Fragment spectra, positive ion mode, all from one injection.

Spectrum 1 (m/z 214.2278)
70.066:9 C4H8N+; 72.081:39 C4H10N+; 95.086:6 C7H11+; 97.065:3; 98.096:21 C6H12N+; 100.112:100 C6H14N+; 101.115:7; 112.914:4; 115.123:4; 123.081:4;
126.128:10 C8H16N+ (loss of C4H12N2); 133.931:5; 143.155:10 C8H19N2+ (loss of C4H9N); 151.941:17; 169.170:35 C10H21N2+ (loss of C2H7N); 171.186:5 C10H23N2+ (loss of C2H5N); 198.149:6; 214.228:28 precursor
Interpretation: C12H28N3+; most likely C12H27N3 as [M+H]+. No structure assigned. RT 8.3 min.

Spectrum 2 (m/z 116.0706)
55.055:7 C4H7+ (loss of CH3NO2); 56.050:11 C3H6N+ (loss of C2H4O2); 58.066:8 C3H8N+ (loss of C2H2O2); 59.061:5; 60.045:8 C2H6NO+ (loss of C3H4O); 70.065:100 C4H8N+ (loss of CH2O2); 71.061:6; 71.069:5; 72.081:44 C4H10N+ (loss of CO2); 73.076:21;
74.060:5 C3H8NO+ (loss of C2H2O); 74.097:5; 75.011:5; 75.056:9; 98.060:5 C5H8NO+ (loss of H2O); 98.096:12; 99.092:5; 116.071:11 precursor
Interpretation: Ion formula C5H10NO2+; adduct and structure open. May be an in-source fragment. RT 7.6 min.

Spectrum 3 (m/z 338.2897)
57.070:19 C4H9+; 71.086:40 C5H11+; 82.945:10; 85.101:16 C6H13+; 89.060:100; 107.070:8 C4H11O3+; 129.843:7; 133.086:38; 177.113:15; 195.124:39 C8H19O5+;
232.290:6; 321.264:32 C17H37O5+ (loss of NH3); 329.178:8
Interpretation: C17H40NO5+; most likely C17H36O5 as [M+NH4]+. No structure assigned. Likely class: Organooxygen compounds. RT 5.1 min.
Possible structures for C17H36O5 [M+NH4]+ (probability): 2-[2-[2-(2-nonoxyethoxy)ethoxy]ethoxy]ethanol, CCCCCCCCCOCCOCCOCCOCCO (0.29); 2-[2-[2-[2-(7-methyloctoxy)ethoxy]ethoxy]ethoxy]ethanol, CC(C)CCCCCCOCCOCCOCCOCCO (0.18); 2-[2-[2-[2-(6-methyloctoxy)ethoxy]ethoxy]ethoxy]ethanol, CCC(C)CCCCCOCCOCCOCCOCCO (0.09); other (0.44)

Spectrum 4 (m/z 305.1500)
56.050:4; 70.065:53 C4H8N+; 86.097:17 C5H12N+; 98.060:4; 104.053:9; 112.076:100 C6H10NO+; 112.112:6 C7H14N+; 113.079:8; 116.071:4 C5H10NO2+; 120.081:4 C8H10N+;
132.102:8 C6H14NO2+; 140.071:54 C7H10NO2+; 141.075:4; 146.028:3; 146.064:8; 146.096:8 C10H12N+; 174.058:2; 192.102:23 C11H14NO2+
Interpretation: C16H21N2O4+; most likely C16H20N2O4 as [M+H]+. No structure assigned. Likely class: Carboxylic acids and derivatives. RT 3.0 min.
Possible structures for C16H20N2O4 [M+H]+ (probability): CC(=O)N1CCCC1C(=O)NC(Cc1ccccc1)C(=O)O (0.19); CC(=O)NC(Cc1ccccc1)C(=O)N1CCCC1C(=O)O (0.05); other (0.76)

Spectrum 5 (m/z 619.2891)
70.065:100 C4H8N+; 72.081:14 C4H10N+; 84.044:7 C4H6NO+; 84.081:7 C5H10N+; 86.096:23 C5H12N+; 98.060:9 C5H8NO+; 104.053:9 C4H10NS+; 120.081:10 C8H10N+; 126.055:8 C6H8NO2+; 129.102:13 C6H13N2O+;
130.050:12 C5H8NO3+; 147.077:25 C5H11N2O3+; 227.103:7 C10H15N2O4+; 244.129:71 C10H18N3O4+; 245.132:9; 251.121:14 C13H19N2OS+; 341.182:95 C15H25N4O5+; 342.185:21
Interpretation: C29H43N6O7S+; most likely C29H42N6O7S as [M+H]+. No structure assigned. Likely class: Polypeptides. RT 2.6 min.
Possible structures for C29H42N6O7S [M+H]+ (probability): CSCCC(N)C(=O)NC(Cc1ccccc1)C(=O)N1CCCC1C(=O)N1CCCC1C(=O)NC(CCC(N)=O)C(=O)O (in silico) (0.23); other (0.77)

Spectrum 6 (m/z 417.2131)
70.065:78 C4H8N+; 72.081:16 C4H10N+; 84.081:7 C5H10N+; 86.096:46 C5H12N+; 104.053:15; 116.071:26 C5H10NO2+; 120.081:47 C8H10N+; 127.087:96 C6H11N2O+; 129.102:11 C6H13N2O+; 155.082:100 C7H11N2O2+;
156.085:6; 172.115:22; 217.137:59; 229.155:12 C11H21N2O3+; 245.132:16; 263.139:8 C14H19N2O3+; 274.155:8 C15H20N3O2+; 302.150:25 C16H20N3O3+
Interpretation: C21H29N4O5+; most likely C21H28N4O5 as [M+H]+. No structure assigned. RT 2.6 min.
Possible structures for C21H28N4O5 [M+H]+ (probability): NCC(=O)N1CCCC1C(=O)NC(Cc1ccccc1)C(=O)N1CCCC1C(=O)O (in silico) (0.19); other (0.81)

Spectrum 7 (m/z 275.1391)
71.049:3; 130.065:10 C9H8N+; 132.081:3; 144.081:3; 146.060:22 C9H8NO+; 157.017:2; 159.092:51 C10H11N2+; 160.095:4; 170.060:5 C11H8NO+; 187.087:5 C11H11N2O+ (loss of C4H8O2);
188.071:100 C11H10NO2+ (loss of C4H9NO); 189.074:13; 205.098:24 C11H13N2O2+ (loss of C4H6O); 206.101:4; 215.861:2; 229.019:2; 229.134:17 C14H17N2O+ (loss of CH2O2); 257.128:3
Interpretation: C15H19N2O3+; most likely C15H18N2O3 as [M+H]+. No structure assigned. Likely class: Carboxylic acids and derivatives. RT 3.4 min.
Possible structures for C15H18N2O3 [M+H]+ (probability): 3-(1H-indol-3-yl)-2-(2-methylpropanamido)propanoic acid, CC(C)C(=O)NC(Cc1c[nH]c2ccccc12)C(=O)O (0.07); C4:0 N-Acyl Tryptophan, CCCC(=O)NC(Cc1c[nH]c2ccccc12)C(=O)O (in silico) (0.05); other (0.88)

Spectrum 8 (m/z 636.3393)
70.065:100 C4H8N+; 71.069:4; 72.081:2; 86.096:13 C5H12N+; 116.071:21 C5H10NO2+; 120.081:25 C8H10N+; 129.103:2; 136.076:15 C8H10NO+; 233.128:75 C13H17N2O2+; 233.165:14 C14H21N2O+;
234.132:11; 261.123:54 C14H17N2O3+; 261.160:9 C15H21N2O2+; 262.127:6; 279.134:7 C14H19N2O4+; 358.212:2; 376.187:16 C19H26N3O5+; 377.190:3
Interpretation: C34H46N5O7+; most likely C34H45N5O7 as [M+H]+. No structure assigned. RT 3.0 min.
Possible structures for C34H45N5O7 [M+H]+ (probability): CCC(C)C(NC(=O)C(N)Cc1ccccc1)C(=O)N1CCCC1C(=O)NC(Cc1ccc(O)cc1)C(=O)N1CCCC1C(=O)O (in silico) (0.07); CC(C)CC(NC(=O)C(N)Cc1ccccc1)C(=O)N1CCCC1C(=O)NC(Cc1ccc(O)cc1)C(=O)N1CCCC1C(=O)O (in silico) (0.03); other (0.90)

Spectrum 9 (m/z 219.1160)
71.049:16 C4H7O+; 72.045:13 C3H6NO+; 78.037:8 C2H8NS+; 88.076:5 C4H10NO+; 90.977:21; 91.890:24; 99.869:5; 102.037:7 C4H8NS+; 114.128:13 C7H16N+; 120.081:9 C8H10N+ (loss of CH9NO2S);
131.064:11 C5H11N2S+ (loss of C4H8O2); 132.048:15 C5H10NOS+ (loss of C4H9NO); 142.087:100 C7H12NO2+ (loss of C2H7NS); 143.090:11; 149.074:45 C5H13N2OS+ (loss of C4H6O); 155.940:5; 199.921:6; 219.116:16 precursor
Interpretation: C9H19N2O2S+; most likely C9H18N2O2S as [M+H]+. No structure assigned. Likely class: Carboxylic acids and derivatives. RT 3.1 min.
Possible structures for C9H18N2O2S [M+H]+ (probability): CC(C)C(=O)NCCC(=O)NCCS (in silico) (0.16); N-[3-oxo-3-(2-sulfanylethylamino)propyl]butanamide, CCCC(=O)NCCC(=O)NCCS (0.08); other (0.76)

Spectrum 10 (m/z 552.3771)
70.065:100 C4H8N+; 71.069:4; 86.096:35 C5H12N+; 98.060:4 C5H8NO+; 126.055:4; 183.150:35 C10H19N2O+; 184.153:3; 211.144:35 C11H19N2O2+; 212.148:4; 229.155:82 C11H21N2O3+;
230.158:9; 324.228:6 C17H30N3O3+; 342.239:4 C17H32N3O4+; 552.377:2 precursor
Interpretation: C28H50N5O6+; most likely C28H49N5O6 as [M+H]+. No structure assigned. Likely class: Carboxylic acids and derivatives. RT 3.2 min.
Possible structures for C28H49N5O6 [M+H]+ (probability): CC(C)CC(N)C(=O)N1CCCC1C(=O)NC(CC(C)C)C(=O)N1CCCC1C(=O)NC(CC(C)C)C(=O)O (0.22); CCC(C)C(N)C(=O)N1CCCC1C(=O)NC(C(=O)N1CCCC1C(=O)NC(C(=O)O)C(C)CC)C(C)CC (in silico) (0.14); other (0.64)

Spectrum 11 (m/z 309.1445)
70.065:87 C4H8N+; 71.049:19 C4H7O+; 72.081:15 C4H10N+; 81.034:32 C5H5O+; 84.081:27 C5H10N+; 86.096:62 C5H12N+; 91.889:18; 99.044:12 C5H7O2+; 116.071:55 C5H10NO2+; 120.081:31 C8H10N+;
129.103:15 C6H13N2O+; 152.082:34; 175.087:100 C10H11N2O+; 217.097:9 C12H13N2O2+ (loss of C3H8O3); 223.144:10 C12H19N2O2+ (loss of C3H2O3); 291.133:72 C15H19N2O4+ (loss of H2O); 292.138:17; 309.144:55 precursor
Interpretation: Best ion formula, uncertain: C15H21N2O5+. RT 2.7 min.

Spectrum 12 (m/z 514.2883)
70.065:63 C4H8N+; 71.069:3; 72.081:24 C4H10N+; 86.096:5 C5H12N+; 159.076:7 C6H11N2O3+; 183.149:4; 187.072:6 C7H11N2O4+; 229.155:100 C11H21N2O3+; 230.158:14; 241.118:3
Interpretation: Ion formula C23H40N5O8+; adduct and structure open. RT 2.6 min.

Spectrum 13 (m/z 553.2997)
70.065:76 C4H8N+; 71.069:3; 72.081:29 C4H10N+; 84.044:3; 84.081:3; 86.096:10 C5H12N+; 110.071:2; 116.071:4; 120.081:6 C8H10N+; 129.102:4 C6H13N2O+;
133.061:9 C4H9N2O3+; 166.086:4; 169.134:4 C9H17N2O+; 197.129:3; 213.087:14 C9H13N2O4+; 230.113:100 C9H16N3O4+; 231.117:8; 277.118:4
Interpretation: Ion formula C25H41N6O8+; adduct and structure open. RT 2.6 min.

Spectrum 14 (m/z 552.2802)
70.065:51 C4H8N+; 72.081:6 C4H10N+; 86.097:22 C5H12N+; 91.891:5; 116.071:9 C5H10NO2+; 188.068:5 C9H11NNaO2+; 195.075:15 C7H12N2NaO3+; 215.139:8 C10H19N2O3+; 229.155:7 C11H21N2O3+; 251.137:7 C11H20N2NaO3+;
296.137:39 C15H19N3NaO2+; 324.132:11 C16H19N3NaO3+; 342.142:57; 343.147:10; 438.211:5 C21H29N5NaO4+; 439.195:100 C21H28N4NaO5+; 440.198:21; 552.280:83 precursor
Interpretation: C27H39N5NaO6+; most likely C27H39N5O6 as [M+Na]+. No structure assigned. RT 3.0 min.
Possible structures for C27H39N5O6 [M+Na]+ (probability): CCC(C)C(NC(=O)C1CCCN1C(=O)C(Cc1ccccc1)NC(=O)CNC(=O)C1CCCN1)C(=O)O (in silico) (0.07); CCC(C)C(NC(=O)C1CCCN1C(=O)C(Cc1ccccc1)NC(=O)C1CCCN1C(=O)CN)C(=O)O (0.04); CC(C)CC(NC(=O)C1CCCN1C(=O)C(Cc1ccccc1)NC(=O)CNC(=O)C1CCCN1)C(=O)O (in silico) (0.03); other (0.86)

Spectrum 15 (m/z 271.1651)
70.065:50 C4H8N+; 71.069:2; 86.097:8 C5H12N+; 91.889:4; 93.070:4 C7H9+; 112.076:100 C6H10NO+; 113.079:6; 116.071:16 C5H10NO2+; 128.107:3; 129.102:2;
133.101:2; 140.071:55 C7H10NO2+; 141.074:4
Interpretation: C13H23N2O4+; most likely C13H22N2O4 as [M+H]+. No structure assigned. Likely class: Carboxylic acids and derivatives. RT 2.7 min.

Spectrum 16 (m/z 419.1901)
56.050:5 C3H6N+; 70.065:79 C4H8N+; 71.069:5; 72.081:29 C4H10N+; 84.045:10 C4H6NO+; 84.081:25 C5H10N+; 86.096:62 C5H12N+; 102.055:7 C4H8NO2+; 110.071:22 C5H8N3+; 116.071:6 C5H10NO2+;
120.081:16 C8H10N+; 129.102:24 C6H13N2O+; 136.076:6 C8H10NO+; 141.103:11 C7H13N2O+; 209.053:13 C7H10N2NaO4+; 306.106:100 C12H17N3NaO5+; 307.110:18; 419.190:89 precursor
Interpretation: C18H28N4NaO6+; most likely C18H28N4O6 as [M+Na]+. No structure assigned. RT 2.5 min.
Possible structures for C18H28N4O6 [M+Na]+ (probability): CCC(C)C(NC(=O)C1CCCN1C(=O)CNC(=O)C1CCC(=O)N1)C(=O)O (in silico) (0.10); CC(C)CC(NC(=O)C1CCCN1C(=O)CNC(=O)C1CCC(=O)N1)C(=O)O (in silico) (0.04); other (0.86)

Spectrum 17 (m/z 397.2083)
70.065:100 C4H8N+; 71.069:4; 86.096:5 C5H12N+; 183.077:2; 183.149:15 C10H19N2O+; 229.155:24 C11H21N2O3+; 230.158:3; 266.113:11 C12H16N3O4+; 351.203:11 C17H27N4O4+ (loss of CH2O2)
Interpretation: C18H29N4O6+; most likely C18H28N4O6 as [M+H]+. No structure assigned. Likely class: Polypeptides. RT 2.5 min.
Possible structures for C18H28N4O6 [M+H]+ (probability): CCC(C)C(NC(=O)C1CCCN1C(=O)CNC(=O)C1CCC(=O)N1)C(=O)O (in silico) (0.11); CC(C)CC(NC(=O)C1CCCN1C(=O)CNC(=O)C1CCC(=O)N1)C(=O)O (in silico) (0.03); other (0.86)

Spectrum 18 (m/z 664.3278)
70.065:100 C4H8N+; 72.081:15 C4H10N+; 84.044:11 C4H6NO+; 84.081:19 C5H10N+; 86.060:8 C4H8NO+; 86.097:50 C5H12N+; 102.055:8 C4H8NO2+; 104.053:7; 110.071:13 C5H8N3+; 116.071:8 C5H10NO2+;
120.081:15 C8H10N+; 129.102:20 C6H13N2O+; 136.076:8 C8H10NO+; 183.150:13 C10H19N2O+; 211.145:8 C11H19N2O2+; 330.203:8; 390.211:9; 436.217:9
Interpretation: C28H47N7NaO10+; most likely C28H47N7O10 as [M+Na]+. No structure assigned. This ion alone may not settle the call. RT 2.5 min.

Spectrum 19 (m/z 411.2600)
56.050:5 C3H6N+; 70.065:90 C4H8N+; 72.081:9 C4H10N+; 84.081:5 C5H10N+; 86.097:15 C5H12N+; 98.096:8 C6H12N+; 112.112:6 C7H14N+; 113.071:5 C5H9N2O+; 129.102:6 C6H13N2O+; 141.139:5 C8H17N2+;
153.102:39 C8H13N2O+; 169.134:32 C9H17N2O+; 181.097:12 C9H13N2O2+; 197.129:34 C10H17N2O2+; 198.132:4; 215.139:100 C10H19N2O3+; 216.143:12; 298.176:24 C14H24N3O4+
Interpretation: C20H35N4O5+; most likely C20H34N4O5 as [M+H]+. No structure assigned. Likely class: Polypeptides. RT 2.5 min.

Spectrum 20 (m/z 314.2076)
56.050:7 C3H6N+; 70.065:28 C4H8N+; 72.081:17 C4H10N+; 84.081:9 C5H10N+; 86.096:100 C5H12N+; 98.096:11 C6H12N+; 112.112:19 C7H14N+; 120.081:6 C8H10N+; 129.103:14 C6H13N2O+; 132.102:11 C6H14NO2+;
153.048:8; 155.118:44 C8H15N2O+; 157.134:63 C8H17N2O+; 169.134:22 C9H17N2O+; 185.129:16 C9H17N2O2+; 197.129:31 C10H17N2O2+; 201.124:81 C9H17N2O3+; 202.127:7
Interpretation: Ion formula C15H28N3O4+; adduct and structure open. This ion alone may not settle the call. RT 2.5 min.

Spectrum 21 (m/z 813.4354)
70.065:100 C4H8N+; 72.081:30 C4H10N+; 86.096:16 C5H12N+; 159.076:11 C6H11N2O3+; 171.113:7 C8H15N2O2+; 183.149:63 C10H19N2O+; 184.153:6; 187.072:8 C7H11N2O4+; 199.108:9 C9H15N2O3+; 211.144:33 C11H19N2O2+;
215.139:10 C10H19N2O3+; 217.118:49 C9H17N2O4+; 241.118:4 C11H17N2O4+; 244.129:12 C10H18N3O4+; 294.181:10 C15H24N3O3+; 312.192:28 C15H26N3O4+; 318.166:15 C13H24N3O6+; 528.303:6
Interpretation: C36H61N8O13+; most likely C36H60N8O13 as [M+H]+. No structure assigned. Likely class: Polypeptides. RT 2.5 min.

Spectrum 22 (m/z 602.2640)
70.065:100 C4H8N+; 71.069:5; 116.071:27 C5H10NO2+; 120.081:4 C8H10N+; 167.082:7 C8H11N2O2+; 217.134:53 C13H17N2O+; 218.137:7; 245.128:18 C14H17N2O2+; 246.133:2; 257.095:3;
263.139:2; 340.132:11 C15H22N3O4S+; 360.192:6
Interpretation: C29H40N5O7S+; most likely C29H39N5O7S as [M+H]+. No structure assigned. Likely class: Polypeptides. RT 3.2 min.
Possible structures for C29H39N5O7S [M+H]+ (probability): CSCCC(NC(=O)C1CCC(=O)N1)C(=O)N1CCCC1C(=O)NC(Cc1ccccc1)C(=O)N1CCCC1C(=O)O (in silico) (0.21); other (0.79)

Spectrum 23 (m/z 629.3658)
70.065:100 C4H8N+; 71.069:5; 72.081:4 C4H10N+; 86.096:24 C5H12N+; 120.081:16 C8H10N+; 127.087:43 C6H11N2O+; 155.082:33 C7H11N2O2+; 183.150:85 C10H19N2O+; 184.153:7; 211.144:38 C11H19N2O2+;
212.148:5; 217.134:6 C13H17N2O+; 231.170:7 C11H23N2O3+; 245.129:6 C14H17N2O2+; 284.140:7 C16H18N3O2+; 302.151:4 C16H20N3O3+; 328.223:38 C16H30N3O4+; 329.226:6
Interpretation: Ion formula C32H49N6O7+; adduct and structure open. Likely class: Polypeptides. RT 3.1 min.

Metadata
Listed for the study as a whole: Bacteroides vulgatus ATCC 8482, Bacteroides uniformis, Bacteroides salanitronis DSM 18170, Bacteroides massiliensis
MS platform: Q Exactive
Preparation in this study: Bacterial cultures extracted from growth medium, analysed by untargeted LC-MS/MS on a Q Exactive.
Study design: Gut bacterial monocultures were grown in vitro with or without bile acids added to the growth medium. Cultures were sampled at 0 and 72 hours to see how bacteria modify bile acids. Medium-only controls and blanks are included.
Run details: time: 72 h; strain: G010509575 | Faecalibacterium Prausnitzii ATCC 27768; treatment: bile acids added; material: bacterial culture
Title: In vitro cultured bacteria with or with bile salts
